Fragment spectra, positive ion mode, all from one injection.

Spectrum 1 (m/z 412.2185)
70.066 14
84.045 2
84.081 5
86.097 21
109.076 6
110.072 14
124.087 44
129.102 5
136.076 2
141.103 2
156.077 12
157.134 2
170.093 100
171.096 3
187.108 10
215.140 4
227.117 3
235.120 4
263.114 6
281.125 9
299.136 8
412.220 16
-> Likely formula C18H29N5O6 ([M+H]+, ion C18H30N5O6+). Class: Polypeptides. It comes off at 0.3 min.
Candidates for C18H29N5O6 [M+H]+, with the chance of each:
  CCC(C)C(N)C(=O)NC(CCC(=O)O)C(=O)NC(Cc1cn(C)cn1)C(=O)O (in silico) (8%)
  CC(C)CC(N)C(=O)NC(CCC(=O)O)C(=O)NC(Cc1cn(C)cn1)C(=O)O (in silico) (6%)
  other (86%)
Annotated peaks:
  412.220: precursor
  299.136: C12H19N4O5+ (loss of C6H11NO)
  281.125: C12H17N4O4+ (loss of C6H13NO2)
  263.114: C12H15N4O3+ (loss of C6H15NO3)
  187.108: C8H15N2O3+
  170.093: C7H12N3O2+
  156.077: C6H10N3O2+
  129.102: C6H13N2O+
  124.087: C6H10N3+
  110.072: C5H8N3+
  109.076: C6H9N2+
  86.097: C5H12N+
  84.081: C5H10N+
  70.066: C4H8N+

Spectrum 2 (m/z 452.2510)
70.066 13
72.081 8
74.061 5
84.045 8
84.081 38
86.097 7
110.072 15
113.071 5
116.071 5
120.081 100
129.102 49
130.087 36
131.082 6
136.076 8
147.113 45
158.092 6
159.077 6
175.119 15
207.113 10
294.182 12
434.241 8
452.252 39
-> Likely formula C21H33N5O6 ([M+H]+, ion C21H34N5O6+). It comes off at 0.4 min.
Candidates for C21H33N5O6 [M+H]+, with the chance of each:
  CC(N)C(=O)NC(CO)C(=O)NC(Cc1ccccc1)C(=O)NC(CCCCN)C(=O)O (in silico) (15%)
  CC(NC(=O)C(N)CO)C(=O)NC(Cc1ccccc1)C(=O)NC(CCCCN)C(=O)O (in silico) (3%)
  other (82%)
Annotated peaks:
  452.252: precursor
  434.241: C21H32N5O5+ (loss of H2O)
  294.182: C15H24N3O3+ (loss of C6H10N2O3)
  207.113: C11H15N2O2+
  175.119: C6H15N4O2+
  159.077: C6H11N2O3+
  158.092: C6H12N3O2+
  147.113: C6H15N2O2+
  136.076: C8H10NO+
  131.082: C5H11N2O2+
  130.087: C6H12NO2+
  129.102: C6H13N2O+
  120.081: C8H10N+
  116.071: C5H10NO2+
  113.071: C5H9N2O+
  110.072: C5H8N3+
  86.097: C5H12N+
  84.081: C5H10N+
  84.045: C4H6NO+
  74.061: C3H8NO+
  72.081: C4H10N+
  70.066: C4H8N+

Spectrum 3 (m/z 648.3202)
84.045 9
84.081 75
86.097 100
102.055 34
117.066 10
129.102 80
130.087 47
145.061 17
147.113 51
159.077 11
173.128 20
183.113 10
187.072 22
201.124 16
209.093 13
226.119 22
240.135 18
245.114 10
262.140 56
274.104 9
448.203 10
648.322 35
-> Likely formula C26H45N7O12 ([M+H]+, ion C26H46N7O12+). It comes off at 0.4 min.
Annotated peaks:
  648.322: precursor
  448.203: C17H30N5O9+
  262.140: C10H20N3O5+
  240.135: C11H18N3O3+
  226.119: C10H16N3O3+
  209.093: C10H13N2O3+
  201.124: C9H17N2O3+
  187.072: C7H11N2O4+
  183.113: C9H15N2O2+
  173.128: C8H17N2O2+
  159.077: C6H11N2O3+
  147.113: C6H15N2O2+
  145.061: C5H9N2O3+
  130.087: C6H12NO2+
  129.102: C6H13N2O+
  117.066: C4H9N2O2+
  102.055: C4H8NO2+
  86.097: C5H12N+
  84.081: C5H10N+
  84.045: C4H6NO+

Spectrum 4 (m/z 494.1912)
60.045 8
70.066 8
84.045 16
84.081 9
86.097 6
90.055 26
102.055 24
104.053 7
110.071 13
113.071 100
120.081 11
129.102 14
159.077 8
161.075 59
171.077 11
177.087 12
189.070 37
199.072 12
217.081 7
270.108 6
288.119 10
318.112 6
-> Likely formula C18H31N5O9S ([M+H]+, ion C18H32N5O9S+). Class: Polypeptides. It comes off at 0.5 min.
Candidates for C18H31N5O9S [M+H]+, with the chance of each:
  CSCCC(NC(=O)CN)C(=O)NC(CCC(=O)O)C(=O)NC(CO)C(=O)NC(C)C(=O)O (in silico) (17%)
  other (83%)
Annotated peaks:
  318.112: C12H20N3O5S+ (loss of C6H12N2O4)
  288.119: C11H18N3O6+
  270.108: C11H16N3O5+
  217.081: C8H13N2O5+
  199.072: C8H11N2O4+
  177.087: C6H13N2O4+
  171.077: C7H11N2O3+
  161.075: C6H13N2OS+
  159.077: C6H11N2O3+
  129.102: C6H13N2O+
  120.081: C8H10N+
  113.071: C5H9N2O+
  110.071: C5H8N3+
  104.053: C4H10NS+
  102.055: C4H8NO2+
  90.055: C3H8NO2+
  86.097: C5H12N+
  84.081: C5H10N+
  84.045: C4H6NO+
  70.066: C4H8N+
  60.045: C2H6NO+

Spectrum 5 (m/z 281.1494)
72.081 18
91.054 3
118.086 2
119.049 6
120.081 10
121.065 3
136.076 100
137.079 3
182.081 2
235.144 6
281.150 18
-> Level 2: Tyrosyl-Valine | C14H20N2O4 | [M+H]+ | CC(C)C(NC(=O)C(N)Cc1ccc(O)cc1)C(=O)O. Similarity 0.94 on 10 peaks. It comes off at 0.5 min.
Annotated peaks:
  281.150: precursor
  235.144: C13H19N2O2+ (loss of CH2O2)
  182.081: C9H12NO3+ (loss of C5H9NO)
  136.076: C8H10NO+ tyrosine immonium
  121.065: C8H9O+ (loss of C6H12N2O3)
  119.049: C8H7O+ (loss of C6H14N2O3)
  118.086: C5H12NO2+ (loss of C9H9NO2)
  91.054: C7H7+ benzyl/tropylium
  72.081: C4H10N+ valine immonium

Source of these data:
Organism or sample type: Mus musculus
Acquired on: Q Exactive
Material: ileum
Method: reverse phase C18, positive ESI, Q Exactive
Extract: methanol-water (1:1)
Study: ABX 3D Mouse Plates 1-16
Accession: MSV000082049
